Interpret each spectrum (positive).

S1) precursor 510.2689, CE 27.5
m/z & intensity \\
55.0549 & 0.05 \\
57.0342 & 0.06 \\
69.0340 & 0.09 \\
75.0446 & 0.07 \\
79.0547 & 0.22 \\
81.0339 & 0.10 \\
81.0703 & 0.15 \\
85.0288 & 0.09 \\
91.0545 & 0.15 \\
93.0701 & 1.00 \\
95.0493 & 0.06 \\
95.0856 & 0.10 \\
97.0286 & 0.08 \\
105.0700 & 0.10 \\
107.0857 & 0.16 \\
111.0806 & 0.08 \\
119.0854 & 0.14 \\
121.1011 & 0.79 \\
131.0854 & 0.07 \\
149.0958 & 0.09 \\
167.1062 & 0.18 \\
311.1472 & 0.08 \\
C26H40NO9+; most likely C26H36O9 as [M+NH4]+. No structure assigned. (p = 0.93).
Peak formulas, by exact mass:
55.0549 = C4H7+
57.0342 = C3H5O+
69.0340 = C4H5O+
75.0446 = C3H7O2+
79.0547 = C6H7+
81.0339 = C5H5O+
81.0703 = C6H9+
85.0288 = C4H5O2+
91.0545 = C7H7+
93.0701 = C7H9+
95.0493 = C6H7O+
95.0856 = C7H11+
97.0286 = C5H5O2+
105.0700 = C8H9+
107.0857 = C8H11+
111.0806 = C7H11O+
119.0854 = C9H11+
121.1011 = C9H13+
131.0854 = C10H11+
149.0958 = C10H13O+
167.1062 = C10H15O2+

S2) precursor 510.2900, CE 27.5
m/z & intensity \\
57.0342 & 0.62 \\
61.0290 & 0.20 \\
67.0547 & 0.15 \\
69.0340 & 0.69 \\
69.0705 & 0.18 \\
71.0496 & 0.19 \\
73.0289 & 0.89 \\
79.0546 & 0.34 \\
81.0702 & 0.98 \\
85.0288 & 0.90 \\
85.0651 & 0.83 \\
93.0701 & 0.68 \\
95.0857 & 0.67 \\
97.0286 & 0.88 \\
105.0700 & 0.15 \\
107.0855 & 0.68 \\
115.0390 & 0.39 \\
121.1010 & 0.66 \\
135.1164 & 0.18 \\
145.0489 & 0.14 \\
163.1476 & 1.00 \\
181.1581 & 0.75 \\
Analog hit: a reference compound | CC(O)C=CC1C(C)CC(OC2OC(COC3OCC(O)(CO)C3O)C(O)C(O)C2O)CC1(C)C | [M+NH4]+ | delta -14.0157 | -CH2. So [M+NH4]+ of C23H40O11. Treat the relationship as a lead only.
Peak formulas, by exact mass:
57.0342 = C3H5O+
67.0547 = C5H7+
69.0340 = C4H5O+
69.0705 = C5H9+
73.0289 = C3H5O2+
79.0546 = C6H7+
81.0702 = C6H9+
85.0288 = C4H5O2+
93.0701 = C7H9+
95.0857 = C7H11+
97.0286 = C5H5O2+
107.0855 = C8H11+
115.0390 = C5H7O3+
121.1010 = C9H13+
135.1164 = C10H15+
163.1476 = C12H19+

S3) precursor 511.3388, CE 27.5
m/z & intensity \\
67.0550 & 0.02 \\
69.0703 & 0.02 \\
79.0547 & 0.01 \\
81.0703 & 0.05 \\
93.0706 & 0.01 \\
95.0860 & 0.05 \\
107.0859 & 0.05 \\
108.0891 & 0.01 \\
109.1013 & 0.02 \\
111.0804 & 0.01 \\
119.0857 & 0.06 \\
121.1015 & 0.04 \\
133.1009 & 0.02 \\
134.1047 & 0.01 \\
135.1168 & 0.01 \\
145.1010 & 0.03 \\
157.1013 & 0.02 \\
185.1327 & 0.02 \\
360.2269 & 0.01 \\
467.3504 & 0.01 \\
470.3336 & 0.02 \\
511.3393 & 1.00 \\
C30H48NaO5+; most likely C30H48O5 as [M+Na]+. No structure assigned. (p = 0.99).
Candidates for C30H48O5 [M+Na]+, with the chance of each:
alisol F, CC1CC(C(O)C(C)(C)O)OC2CC3(C)C(=C12)CC(O)C1C2(C)CCC(=O)C(C)(C)C2CCC13C, p=0.16
euscaphic acid, CC1CCC2(C(=O)O)CCC3(C)C(=CCC4C5(C)CC(O)C(O)C(C)(C)C5CCC43C)C2C1(C)O, p=0.05
uncaric acid, CC1CCC2(C(=O)O)CCC3(C)C(=CCC4C5(C)CCC(O)C(C)(C)C5C(O)CC43C)C2C1(C)O, p=0.05
none of these, p=0.74
Peak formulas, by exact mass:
67.0550 = C5H7+
69.0703 = C5H9+
79.0547 = C6H7+
81.0703 = C6H9+
93.0706 = C7H9+
95.0860 = C7H11+
107.0859 = C8H11+
109.1013 = C8H13+
111.0804 = C7H11O+
119.0857 = C9H11+
121.1015 = C9H13+
133.1009 = C10H13+
135.1168 = C10H15+
145.1010 = C11H13+
157.1013 = C12H13+
185.1327 = C14H17+
360.2269 = C20H33NaO4+•
467.3504 = C29H48NaO3+ (loss of CO2)
511.3393 = C30H48NaO5+ (precursor)

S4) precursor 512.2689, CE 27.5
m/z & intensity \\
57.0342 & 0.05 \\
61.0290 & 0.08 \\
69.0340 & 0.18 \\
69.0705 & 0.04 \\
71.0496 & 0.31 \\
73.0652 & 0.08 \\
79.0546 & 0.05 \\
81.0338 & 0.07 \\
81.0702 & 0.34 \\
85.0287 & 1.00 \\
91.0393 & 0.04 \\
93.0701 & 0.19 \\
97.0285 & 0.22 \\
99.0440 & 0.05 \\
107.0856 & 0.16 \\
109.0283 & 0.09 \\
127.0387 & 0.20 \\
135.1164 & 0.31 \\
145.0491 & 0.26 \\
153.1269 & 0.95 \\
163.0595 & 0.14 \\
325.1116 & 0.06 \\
C22H42NO12+; most likely C22H38O12 as [M+NH4]+. No structure assigned. (p = 0.95).
Peak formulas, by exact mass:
57.0342 = C3H5O+
61.0290 = C2H5O2+
69.0340 = C4H5O+
69.0705 = C5H9+
71.0496 = C4H7O+
73.0652 = C4H9O+
79.0546 = C6H7+
81.0338 = C5H5O+
81.0702 = C6H9+
85.0287 = C4H5O2+
91.0393 = C3H7O3+
93.0701 = C7H9+
97.0285 = C5H5O2+
99.0440 = C5H7O2+
107.0856 = C8H11+
109.0283 = C6H5O2+
127.0387 = C6H7O3+
135.1164 = C10H15+
145.0491 = C6H9O4+
153.1269 = C10H17O+
163.0595 = C6H11O5+
325.1116 = C12H21O10+

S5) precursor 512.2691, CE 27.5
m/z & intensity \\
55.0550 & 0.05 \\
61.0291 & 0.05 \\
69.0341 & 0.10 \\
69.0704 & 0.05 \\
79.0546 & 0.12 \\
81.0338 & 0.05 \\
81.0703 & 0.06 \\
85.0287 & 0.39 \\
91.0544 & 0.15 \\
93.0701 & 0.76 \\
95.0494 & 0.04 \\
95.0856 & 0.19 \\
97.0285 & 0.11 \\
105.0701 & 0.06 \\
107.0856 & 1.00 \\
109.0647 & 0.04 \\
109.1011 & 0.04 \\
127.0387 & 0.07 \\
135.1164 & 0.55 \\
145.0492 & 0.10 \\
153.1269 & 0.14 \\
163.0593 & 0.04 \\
C22H42NO12+; most likely C22H38O12 as [M+NH4]+. No structure assigned. (p = 0.97).
Peak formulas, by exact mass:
55.0550 = C4H7+
61.0291 = C2H5O2+
69.0341 = C4H5O+
69.0704 = C5H9+
79.0546 = C6H7+
81.0338 = C5H5O+
81.0703 = C6H9+
85.0287 = C4H5O2+
91.0544 = C7H7+
93.0701 = C7H9+
95.0494 = C6H7O+
95.0856 = C7H11+
97.0285 = C5H5O2+
105.0701 = C8H9+
107.0856 = C8H11+
109.1011 = C8H13+
127.0387 = C6H7O3+
135.1164 = C10H15+
145.0492 = C6H9O4+
153.1269 = C10H17O+

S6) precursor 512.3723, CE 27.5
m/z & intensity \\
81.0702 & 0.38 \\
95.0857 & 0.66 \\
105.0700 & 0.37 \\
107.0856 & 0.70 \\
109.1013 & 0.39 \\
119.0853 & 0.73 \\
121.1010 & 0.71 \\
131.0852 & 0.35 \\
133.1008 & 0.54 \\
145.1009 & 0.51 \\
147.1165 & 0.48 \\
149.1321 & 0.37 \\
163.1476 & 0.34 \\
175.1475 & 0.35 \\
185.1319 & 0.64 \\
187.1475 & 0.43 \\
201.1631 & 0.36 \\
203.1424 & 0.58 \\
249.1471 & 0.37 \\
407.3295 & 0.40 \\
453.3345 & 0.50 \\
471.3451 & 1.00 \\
Ion formula C32H50NO4+; adduct and structure open. (p = 0.92).
Peak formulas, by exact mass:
81.0702 = C6H9+
95.0857 = C7H11+
105.0700 = C8H9+
107.0856 = C8H11+
109.1013 = C8H13+
119.0853 = C9H11+
121.1010 = C9H13+
131.0852 = C10H11+
133.1008 = C10H13+
145.1009 = C11H13+
147.1165 = C11H15+
149.1321 = C11H17+
163.1476 = C12H19+
175.1475 = C13H19+
185.1319 = C14H17+
187.1475 = C14H19+
201.1631 = C15H21+
203.1424 = C14H19O+
407.3295 = C29H43O+
453.3345 = C30H45O3+ (loss of C2H5NO)
471.3451 = C30H47O4+ (loss of C2H3N)

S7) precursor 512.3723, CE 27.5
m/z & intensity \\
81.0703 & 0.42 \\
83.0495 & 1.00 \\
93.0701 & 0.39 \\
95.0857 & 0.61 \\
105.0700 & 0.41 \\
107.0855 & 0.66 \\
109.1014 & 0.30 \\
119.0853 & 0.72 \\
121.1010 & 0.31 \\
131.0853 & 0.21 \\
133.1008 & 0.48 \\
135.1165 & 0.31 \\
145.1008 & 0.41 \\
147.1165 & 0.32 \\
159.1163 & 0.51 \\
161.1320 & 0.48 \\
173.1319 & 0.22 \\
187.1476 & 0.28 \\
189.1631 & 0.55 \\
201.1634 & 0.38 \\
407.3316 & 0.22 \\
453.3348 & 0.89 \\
Ion formula C32H50NO4+; adduct and structure open. Class: Prenol lipids. (p = 0.92).
Peak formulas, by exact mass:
81.0703 = C6H9+
83.0495 = C5H7O+
93.0701 = C7H9+
95.0857 = C7H11+
105.0700 = C8H9+
107.0855 = C8H11+
109.1014 = C8H13+
119.0853 = C9H11+
121.1010 = C9H13+
131.0853 = C10H11+
133.1008 = C10H13+
135.1165 = C10H15+
145.1008 = C11H13+
147.1165 = C11H15+
159.1163 = C12H15+
161.1320 = C12H17+
173.1319 = C13H17+
187.1476 = C14H19+
189.1631 = C14H21+
201.1634 = C15H21+
407.3316 = C29H43O+
453.3348 = C30H45O3+ (loss of C2H5NO)

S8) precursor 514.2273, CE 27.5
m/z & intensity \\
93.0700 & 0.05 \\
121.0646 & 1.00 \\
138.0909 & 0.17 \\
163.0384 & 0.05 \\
Ion formula probably C24H36NO11+. (p = 0.53).
Peak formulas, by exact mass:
93.0700 = C7H9+
121.0646 = C8H9O+
138.0909 = C8H12NO+
163.0384 = C9H7O3+

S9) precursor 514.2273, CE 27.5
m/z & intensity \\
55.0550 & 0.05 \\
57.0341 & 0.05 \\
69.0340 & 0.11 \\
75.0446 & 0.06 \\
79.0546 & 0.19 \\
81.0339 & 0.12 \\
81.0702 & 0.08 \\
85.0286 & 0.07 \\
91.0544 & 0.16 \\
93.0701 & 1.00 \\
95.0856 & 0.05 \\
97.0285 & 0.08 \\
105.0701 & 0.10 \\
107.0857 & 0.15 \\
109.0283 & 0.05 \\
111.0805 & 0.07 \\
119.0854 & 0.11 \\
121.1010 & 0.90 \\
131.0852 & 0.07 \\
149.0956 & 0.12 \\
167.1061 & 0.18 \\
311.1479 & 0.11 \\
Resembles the [M+NH4]+ spectrum of Eucalmaidin B (CC(C)(O)C1CC=C(C(=O)OCC2OC(Oc3c(O)cc(C(=O)O)cc3O)C(O)C(O)C2O)CC1, m/z 516.2076); the precursor differs by +CH2 -O. That gives C24H32O11 ([M+NH4]+). The scaffold is a hypothesis.
Peak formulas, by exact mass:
55.0550 = C4H7+
57.0341 = C3H5O+
69.0340 = C4H5O+
79.0546 = C6H7+
81.0339 = C5H5O+
81.0702 = C6H9+
85.0286 = C4H5O2+
91.0544 = C7H7+
93.0701 = C7H9+
95.0856 = C7H11+
97.0285 = C5H5O2+
105.0701 = C8H9+
107.0857 = C8H11+
109.0283 = C6H5O2+
111.0805 = C7H11O+
119.0854 = C9H11+
121.1010 = C9H13+
131.0852 = C10H11+
149.0956 = C10H13O+

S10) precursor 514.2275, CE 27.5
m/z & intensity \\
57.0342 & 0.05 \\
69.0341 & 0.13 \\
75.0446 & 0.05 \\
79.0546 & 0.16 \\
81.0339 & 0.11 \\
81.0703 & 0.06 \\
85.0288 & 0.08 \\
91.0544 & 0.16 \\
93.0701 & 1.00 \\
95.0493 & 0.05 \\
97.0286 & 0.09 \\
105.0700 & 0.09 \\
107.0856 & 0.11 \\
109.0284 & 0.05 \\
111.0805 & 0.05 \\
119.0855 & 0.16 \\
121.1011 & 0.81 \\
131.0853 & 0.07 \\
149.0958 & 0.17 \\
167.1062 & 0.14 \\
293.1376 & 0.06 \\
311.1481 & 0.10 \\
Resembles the [M+NH4]+ spectrum of Eucalmaidin B (CC(C)(O)C1CC=C(C(=O)OCC2OC(Oc3c(O)cc(C(=O)O)cc3O)C(O)C(O)C2O)CC1, m/z 516.2076); the precursor differs by +CH2 -O. Ion C24H36NO11+, neutral C24H32O11. Treat the relationship as a lead only.
Peak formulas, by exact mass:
57.0342 = C3H5O+
69.0341 = C4H5O+
79.0546 = C6H7+
81.0339 = C5H5O+
81.0703 = C6H9+
85.0288 = C4H5O2+
91.0544 = C7H7+
93.0701 = C7H9+
95.0493 = C6H7O+
97.0286 = C5H5O2+
105.0700 = C8H9+
107.0856 = C8H11+
109.0284 = C6H5O2+
111.0805 = C7H11O+
119.0855 = C9H11+
121.1011 = C9H13+
131.0853 = C10H11+
149.0958 = C10H13O+

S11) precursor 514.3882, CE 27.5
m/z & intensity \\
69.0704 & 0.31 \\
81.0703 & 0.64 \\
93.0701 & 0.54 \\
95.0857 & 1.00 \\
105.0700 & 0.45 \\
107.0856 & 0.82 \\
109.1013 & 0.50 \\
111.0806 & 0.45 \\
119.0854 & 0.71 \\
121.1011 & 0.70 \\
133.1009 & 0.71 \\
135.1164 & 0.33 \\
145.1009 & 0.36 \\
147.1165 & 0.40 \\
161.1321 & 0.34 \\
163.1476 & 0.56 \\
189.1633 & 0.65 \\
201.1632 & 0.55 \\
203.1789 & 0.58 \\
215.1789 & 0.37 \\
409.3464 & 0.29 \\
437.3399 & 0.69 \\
Ion formula C32H52NO4+; adduct and structure open. (p = 0.99).
Peak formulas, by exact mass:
69.0704 = C5H9+
81.0703 = C6H9+
93.0701 = C7H9+
95.0857 = C7H11+
105.0700 = C8H9+
107.0856 = C8H11+
109.1013 = C8H13+
111.0806 = C7H11O+
119.0854 = C9H11+
121.1011 = C9H13+
133.1009 = C10H13+
135.1164 = C10H15+
145.1009 = C11H13+
147.1165 = C11H15+
161.1321 = C12H17+
163.1476 = C12H19+
189.1633 = C14H21+
201.1632 = C15H21+
203.1789 = C15H23+
215.1789 = C16H23+
409.3464 = C29H45O+
437.3399 = C30H45O2+ (loss of C2H7NO2)

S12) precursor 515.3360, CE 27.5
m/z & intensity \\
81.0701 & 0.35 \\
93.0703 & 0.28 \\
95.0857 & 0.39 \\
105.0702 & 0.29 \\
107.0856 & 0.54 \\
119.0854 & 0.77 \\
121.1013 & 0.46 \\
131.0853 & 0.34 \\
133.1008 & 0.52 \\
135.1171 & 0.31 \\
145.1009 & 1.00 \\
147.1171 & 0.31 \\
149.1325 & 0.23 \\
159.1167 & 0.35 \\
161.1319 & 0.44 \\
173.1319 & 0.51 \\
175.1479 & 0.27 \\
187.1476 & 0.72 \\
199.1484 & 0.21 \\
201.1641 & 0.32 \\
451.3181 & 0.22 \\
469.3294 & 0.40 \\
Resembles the [M+H-H2O]+ spectrum of Asiatic Acid (CC1CCC2(C(=O)O)CCC3(C)C(=CCC4C5(C)CC(O)C(O)C(C)(CO)C5CCC43C)C2C1C, m/z 471.3469); the precursor differs by +CO2. Ion formula C31H47O6+. Reads as a carboxyl group added. Treat the relationship as a lead only.
Peak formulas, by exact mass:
81.0701 = C6H9+
93.0703 = C7H9+
95.0857 = C7H11+
105.0702 = C8H9+
107.0856 = C8H11+
119.0854 = C9H11+
121.1013 = C9H13+
131.0853 = C10H11+
133.1008 = C10H13+
135.1171 = C10H15+
145.1009 = C11H13+
147.1171 = C11H15+
149.1325 = C11H17+
159.1167 = C12H15+
161.1319 = C12H17+
173.1319 = C13H17+
175.1479 = C13H19+
187.1476 = C14H19+
199.1484 = C15H19+
201.1641 = C15H21+
469.3294 = C30H45O4+ (loss of CH2O2)

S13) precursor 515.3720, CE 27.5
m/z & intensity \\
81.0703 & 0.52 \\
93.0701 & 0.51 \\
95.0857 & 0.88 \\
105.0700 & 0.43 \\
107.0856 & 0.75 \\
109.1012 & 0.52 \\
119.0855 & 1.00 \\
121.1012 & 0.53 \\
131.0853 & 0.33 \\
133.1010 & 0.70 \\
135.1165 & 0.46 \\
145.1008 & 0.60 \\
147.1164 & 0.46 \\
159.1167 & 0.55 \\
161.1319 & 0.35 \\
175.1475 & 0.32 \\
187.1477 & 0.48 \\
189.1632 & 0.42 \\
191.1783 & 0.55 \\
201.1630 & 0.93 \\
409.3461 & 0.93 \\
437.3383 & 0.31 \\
Ion formula C32H51O5+; adduct and structure open. Class: Prenol lipids. (p = 1.00).
Peak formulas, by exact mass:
81.0703 = C6H9+
93.0701 = C7H9+
95.0857 = C7H11+
105.0700 = C8H9+
107.0856 = C8H11+
109.1012 = C8H13+
119.0855 = C9H11+
121.1012 = C9H13+
131.0853 = C10H11+
133.1010 = C10H13+
135.1165 = C10H15+
145.1008 = C11H13+
147.1164 = C11H15+
159.1167 = C12H15+
161.1319 = C12H17+
175.1475 = C13H19+
187.1477 = C14H19+
189.1632 = C14H21+
191.1783 = C14H23+
201.1630 = C15H21+
409.3461 = C29H45O+

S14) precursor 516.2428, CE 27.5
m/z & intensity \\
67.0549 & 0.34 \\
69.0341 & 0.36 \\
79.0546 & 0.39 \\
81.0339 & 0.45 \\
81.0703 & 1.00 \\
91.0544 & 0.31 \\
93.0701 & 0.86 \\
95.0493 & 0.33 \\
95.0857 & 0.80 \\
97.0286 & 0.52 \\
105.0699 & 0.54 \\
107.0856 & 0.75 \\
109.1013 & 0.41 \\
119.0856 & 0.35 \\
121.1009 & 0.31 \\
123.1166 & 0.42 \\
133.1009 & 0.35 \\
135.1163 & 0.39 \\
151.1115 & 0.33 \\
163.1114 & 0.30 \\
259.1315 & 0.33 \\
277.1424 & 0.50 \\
C24H38NO11+; most likely C24H34O11 as [M+NH4]+. No structure assigned. (p = 0.92).
Peak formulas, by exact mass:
67.0549 = C5H7+
69.0341 = C4H5O+
79.0546 = C6H7+
81.0339 = C5H5O+
81.0703 = C6H9+
91.0544 = C7H7+
93.0701 = C7H9+
95.0493 = C6H7O+
95.0857 = C7H11+
97.0286 = C5H5O2+
105.0699 = C8H9+
107.0856 = C8H11+
109.1013 = C8H13+
119.0856 = C9H11+
121.1009 = C9H13+
123.1166 = C9H15+
133.1009 = C10H13+
135.1163 = C10H15+
151.1115 = C10H15O+
163.1114 = C11H15O+
277.1424 = C16H21O4+

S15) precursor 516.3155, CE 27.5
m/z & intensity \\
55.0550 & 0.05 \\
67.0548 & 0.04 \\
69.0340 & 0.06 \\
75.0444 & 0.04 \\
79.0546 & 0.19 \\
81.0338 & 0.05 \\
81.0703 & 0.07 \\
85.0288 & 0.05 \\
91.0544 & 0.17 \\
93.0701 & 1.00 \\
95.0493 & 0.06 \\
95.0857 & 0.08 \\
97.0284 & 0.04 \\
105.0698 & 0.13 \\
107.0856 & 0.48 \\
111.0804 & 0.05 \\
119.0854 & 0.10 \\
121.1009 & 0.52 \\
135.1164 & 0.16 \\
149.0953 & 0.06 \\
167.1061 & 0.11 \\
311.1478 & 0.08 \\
C26H46NO9+; most likely C26H42O9 as [M+NH4]+. No structure assigned. (p = 0.99).
Peak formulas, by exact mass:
55.0550 = C4H7+
67.0548 = C5H7+
69.0340 = C4H5O+
75.0444 = C3H7O2+
79.0546 = C6H7+
81.0338 = C5H5O+
81.0703 = C6H9+
85.0288 = C4H5O2+
91.0544 = C7H7+
93.0701 = C7H9+
95.0493 = C6H7O+
95.0857 = C7H11+
97.0284 = C5H5O2+
105.0698 = C8H9+
107.0856 = C8H11+
111.0804 = C7H11O+
119.0854 = C9H11+
121.1009 = C9H13+
135.1164 = C10H15+
149.0953 = C10H13O+
167.1061 = C10H15O2+
311.1478 = C16H23O6+

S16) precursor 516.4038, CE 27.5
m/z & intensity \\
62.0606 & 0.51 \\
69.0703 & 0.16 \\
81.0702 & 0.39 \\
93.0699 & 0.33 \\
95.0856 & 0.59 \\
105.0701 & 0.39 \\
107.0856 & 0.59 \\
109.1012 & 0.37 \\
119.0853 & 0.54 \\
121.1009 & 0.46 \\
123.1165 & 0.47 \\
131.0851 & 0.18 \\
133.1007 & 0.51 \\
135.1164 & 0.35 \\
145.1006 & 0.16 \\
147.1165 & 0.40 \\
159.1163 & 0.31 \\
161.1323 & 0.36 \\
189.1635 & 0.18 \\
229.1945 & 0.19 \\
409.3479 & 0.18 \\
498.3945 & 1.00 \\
Ion formula C32H54NO4+; adduct and structure open. (p = 1.00).
Peak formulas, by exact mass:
62.0606 = C2H8NO+
69.0703 = C5H9+
81.0702 = C6H9+
93.0699 = C7H9+
95.0856 = C7H11+
105.0701 = C8H9+
107.0856 = C8H11+
109.1012 = C8H13+
119.0853 = C9H11+
121.1009 = C9H13+
123.1165 = C9H15+
131.0851 = C10H11+
133.1007 = C10H13+
135.1164 = C10H15+
145.1006 = C11H13+
147.1165 = C11H15+
159.1163 = C12H15+
161.1323 = C12H17+
189.1635 = C14H21+
229.1945 = C17H25+
498.3945 = C32H52NO3+ (loss of H2O)

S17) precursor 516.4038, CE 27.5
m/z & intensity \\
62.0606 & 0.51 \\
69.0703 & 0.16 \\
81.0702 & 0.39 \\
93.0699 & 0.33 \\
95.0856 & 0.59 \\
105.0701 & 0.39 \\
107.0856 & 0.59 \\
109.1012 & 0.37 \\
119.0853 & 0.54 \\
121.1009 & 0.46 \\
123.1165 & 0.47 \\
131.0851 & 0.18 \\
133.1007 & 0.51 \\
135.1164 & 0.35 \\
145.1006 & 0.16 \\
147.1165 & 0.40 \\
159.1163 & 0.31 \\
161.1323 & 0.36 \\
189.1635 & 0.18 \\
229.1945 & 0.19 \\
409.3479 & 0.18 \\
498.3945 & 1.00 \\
Ion formula C32H54NO4+; adduct and structure open. (p = 1.00).
Peak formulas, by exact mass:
62.0606 = C2H8NO+
69.0703 = C5H9+
81.0702 = C6H9+
93.0699 = C7H9+
95.0856 = C7H11+
105.0701 = C8H9+
107.0856 = C8H11+
109.1012 = C8H13+
119.0853 = C9H11+
121.1009 = C9H13+
123.1165 = C9H15+
131.0851 = C10H11+
133.1007 = C10H13+
135.1164 = C10H15+
145.1006 = C11H13+
147.1165 = C11H15+
159.1163 = C12H15+
161.1323 = C12H17+
189.1635 = C14H21+
229.1945 = C17H25+
498.3945 = C32H52NO3+ (loss of H2O)

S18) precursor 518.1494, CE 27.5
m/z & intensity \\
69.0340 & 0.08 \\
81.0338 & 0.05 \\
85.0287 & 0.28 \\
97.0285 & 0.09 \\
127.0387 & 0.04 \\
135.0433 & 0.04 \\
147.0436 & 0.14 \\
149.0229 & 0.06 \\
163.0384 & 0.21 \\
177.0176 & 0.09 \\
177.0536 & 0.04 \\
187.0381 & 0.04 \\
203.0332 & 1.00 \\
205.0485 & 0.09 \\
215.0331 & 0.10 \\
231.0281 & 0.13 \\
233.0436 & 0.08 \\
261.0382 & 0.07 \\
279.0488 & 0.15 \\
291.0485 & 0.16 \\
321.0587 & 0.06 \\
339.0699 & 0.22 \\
C21H28NO14+; most likely C21H24O14 as [M+NH4]+. No structure assigned. (p = 0.95).
Peak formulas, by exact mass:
69.0340 = C4H5O+
81.0338 = C5H5O+
85.0287 = C4H5O2+
97.0285 = C5H5O2+
127.0387 = C6H7O3+
135.0433 = C8H7O2+
147.0436 = C9H7O2+
149.0229 = C8H5O3+
163.0384 = C9H7O3+
177.0176 = C9H5O4+
177.0536 = C10H9O3+
187.0381 = C11H7O3+
203.0332 = C11H7O4+
205.0485 = C11H9O4+
215.0331 = C12H7O4+
231.0281 = C12H7O5+
233.0436 = C12H9O5+
261.0382 = C13H9O6+
279.0488 = C13H11O7+
339.0699 = C15H15O9+

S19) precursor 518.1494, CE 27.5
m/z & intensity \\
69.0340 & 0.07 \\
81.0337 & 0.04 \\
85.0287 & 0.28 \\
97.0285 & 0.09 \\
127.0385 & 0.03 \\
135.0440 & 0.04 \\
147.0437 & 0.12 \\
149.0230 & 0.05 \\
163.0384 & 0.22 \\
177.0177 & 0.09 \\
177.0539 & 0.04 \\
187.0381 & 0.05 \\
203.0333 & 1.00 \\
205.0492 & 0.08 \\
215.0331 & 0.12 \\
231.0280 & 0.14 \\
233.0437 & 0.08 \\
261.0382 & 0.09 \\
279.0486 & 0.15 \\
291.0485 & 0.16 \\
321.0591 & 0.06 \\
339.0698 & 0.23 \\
C21H28NO14+; most likely C21H24O14 as [M+NH4]+. No structure assigned. (p = 0.95).
Peak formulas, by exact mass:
69.0340 = C4H5O+
85.0287 = C4H5O2+
97.0285 = C5H5O2+
147.0437 = C9H7O2+
149.0230 = C8H5O3+
163.0384 = C9H7O3+
177.0177 = C9H5O4+
187.0381 = C11H7O3+
203.0333 = C11H7O4+
205.0492 = C11H9O4+
215.0331 = C12H7O4+
231.0280 = C12H7O5+
233.0437 = C12H9O5+
261.0382 = C13H9O6+
279.0486 = C13H11O7+
321.0591 = C15H13O8+
339.0698 = C15H15O9+

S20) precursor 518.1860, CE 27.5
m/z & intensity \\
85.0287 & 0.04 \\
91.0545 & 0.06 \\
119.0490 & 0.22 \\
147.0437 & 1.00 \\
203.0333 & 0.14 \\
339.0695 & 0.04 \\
C22H32NO13+; most likely C22H28O13 as [M+NH4]+. No structure assigned. (p = 0.87).
Peak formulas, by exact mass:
85.0287 = C4H5O2+
91.0545 = C7H7+
119.0490 = C8H7O+
147.0437 = C9H7O2+
203.0333 = C11H7O4+
339.0695 = C15H15O9+

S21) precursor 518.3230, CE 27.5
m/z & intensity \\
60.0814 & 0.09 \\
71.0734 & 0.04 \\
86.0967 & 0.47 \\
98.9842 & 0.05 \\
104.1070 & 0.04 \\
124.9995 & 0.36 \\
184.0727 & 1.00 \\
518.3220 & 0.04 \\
Fragments are those of a lysophosphatidylcholine. Mass fits LPC 18:3, C26H48NO7P, as [M+H]+. The chain is known only by its carbons and double bonds.
Peak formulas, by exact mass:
60.0814 = C3H10N+
86.0967 = C5H12N+
98.9842 = H4O4P+
124.9995 = C2H6O4P+
184.0727 = C5H15NO4P+
518.3220 = C26H49NO7P+ (precursor)

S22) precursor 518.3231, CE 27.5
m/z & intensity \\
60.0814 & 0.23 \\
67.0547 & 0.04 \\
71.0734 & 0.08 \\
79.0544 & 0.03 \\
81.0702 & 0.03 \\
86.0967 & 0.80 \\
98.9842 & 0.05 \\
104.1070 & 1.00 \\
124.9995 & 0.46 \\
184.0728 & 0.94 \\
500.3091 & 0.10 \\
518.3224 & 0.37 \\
Lipid: LPC 18:3 (C26H48NO7P, [M+H]+).
Peak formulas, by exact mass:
60.0814 = C3H10N+
67.0547 = C5H7+
86.0967 = C5H12N+
98.9842 = H4O4P+
104.1070 = C5H14NO+
124.9995 = C2H6O4P+
184.0728 = C5H15NO4P+
518.3224 = C26H49NO7P+ (precursor)

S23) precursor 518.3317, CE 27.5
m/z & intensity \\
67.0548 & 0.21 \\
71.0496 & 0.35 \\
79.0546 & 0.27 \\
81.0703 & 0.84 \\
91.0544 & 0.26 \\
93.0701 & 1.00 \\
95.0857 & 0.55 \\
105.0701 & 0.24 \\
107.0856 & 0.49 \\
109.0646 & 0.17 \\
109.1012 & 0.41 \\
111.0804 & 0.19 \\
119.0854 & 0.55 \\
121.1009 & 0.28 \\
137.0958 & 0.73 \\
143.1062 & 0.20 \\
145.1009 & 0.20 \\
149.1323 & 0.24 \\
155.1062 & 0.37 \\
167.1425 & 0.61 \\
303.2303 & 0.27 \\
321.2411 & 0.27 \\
C26H48NO9+; most likely C26H44O9 as [M+NH4]+. No structure assigned. (p = 0.95).
Peak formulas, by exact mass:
67.0548 = C5H7+
71.0496 = C4H7O+
79.0546 = C6H7+
81.0703 = C6H9+
91.0544 = C7H7+
93.0701 = C7H9+
95.0857 = C7H11+
105.0701 = C8H9+
107.0856 = C8H11+
109.0646 = C7H9O+
109.1012 = C8H13+
111.0804 = C7H11O+
119.0854 = C9H11+
121.1009 = C9H13+
137.0958 = C9H13O+
143.1062 = C8H15O2+
145.1009 = C11H13+
149.1323 = C11H17+
155.1062 = C9H15O2+
167.1425 = C11H19O+
321.2411 = C20H33O3+

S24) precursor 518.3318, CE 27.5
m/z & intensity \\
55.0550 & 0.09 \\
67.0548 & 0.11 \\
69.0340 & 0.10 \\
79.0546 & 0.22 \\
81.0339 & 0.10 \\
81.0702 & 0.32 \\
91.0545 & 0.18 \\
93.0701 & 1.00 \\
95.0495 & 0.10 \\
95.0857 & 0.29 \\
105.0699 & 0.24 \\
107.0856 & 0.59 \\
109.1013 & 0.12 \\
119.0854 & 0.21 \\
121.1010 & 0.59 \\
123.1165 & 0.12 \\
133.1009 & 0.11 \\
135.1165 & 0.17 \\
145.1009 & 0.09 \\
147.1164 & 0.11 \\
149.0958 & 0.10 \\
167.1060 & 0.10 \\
C26H48NO9+; most likely C26H44O9 as [M+NH4]+. No structure assigned. (p = 0.97).
Peak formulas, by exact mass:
55.0550 = C4H7+
67.0548 = C5H7+
69.0340 = C4H5O+
79.0546 = C6H7+
81.0339 = C5H5O+
81.0702 = C6H9+
91.0545 = C7H7+
93.0701 = C7H9+
95.0495 = C6H7O+
95.0857 = C7H11+
105.0699 = C8H9+
107.0856 = C8H11+
109.1013 = C8H13+
119.0854 = C9H11+
121.1010 = C9H13+
123.1165 = C9H15+
133.1009 = C10H13+
135.1165 = C10H15+
145.1009 = C11H13+
147.1164 = C11H15+
149.0958 = C10H13O+
167.1060 = C10H15O2+

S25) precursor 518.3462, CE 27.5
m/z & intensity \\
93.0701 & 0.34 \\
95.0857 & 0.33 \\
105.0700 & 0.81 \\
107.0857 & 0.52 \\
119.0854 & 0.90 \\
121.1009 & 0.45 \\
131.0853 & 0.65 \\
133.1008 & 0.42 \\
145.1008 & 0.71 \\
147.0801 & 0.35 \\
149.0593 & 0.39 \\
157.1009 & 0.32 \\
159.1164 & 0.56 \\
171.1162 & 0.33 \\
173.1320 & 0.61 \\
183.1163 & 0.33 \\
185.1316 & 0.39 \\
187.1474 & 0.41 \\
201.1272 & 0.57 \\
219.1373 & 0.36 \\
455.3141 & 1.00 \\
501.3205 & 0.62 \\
C30H48NO6+; most likely C30H44O6 as [M+NH4]+. No structure assigned. (p = 0.94).
Peak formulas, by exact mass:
93.0701 = C7H9+
95.0857 = C7H11+
105.0700 = C8H9+
107.0857 = C8H11+
119.0854 = C9H11+
121.1009 = C9H13+
131.0853 = C10H11+
133.1008 = C10H13+
145.1008 = C11H13+
147.0801 = C10H11O+
149.0593 = C9H9O2+
157.1009 = C12H13+
159.1164 = C12H15+
171.1162 = C13H15+
173.1320 = C13H17+
183.1163 = C14H15+
185.1316 = C14H17+
187.1474 = C14H19+
201.1272 = C14H17O+
219.1373 = C14H19O2+
455.3141 = C29H43O4+ (loss of CH5NO2)
501.3205 = C30H45O6+ (loss of NH3)

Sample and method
Source given for the study: Nerium oleander
Instrument: Q Exactive
Dataset: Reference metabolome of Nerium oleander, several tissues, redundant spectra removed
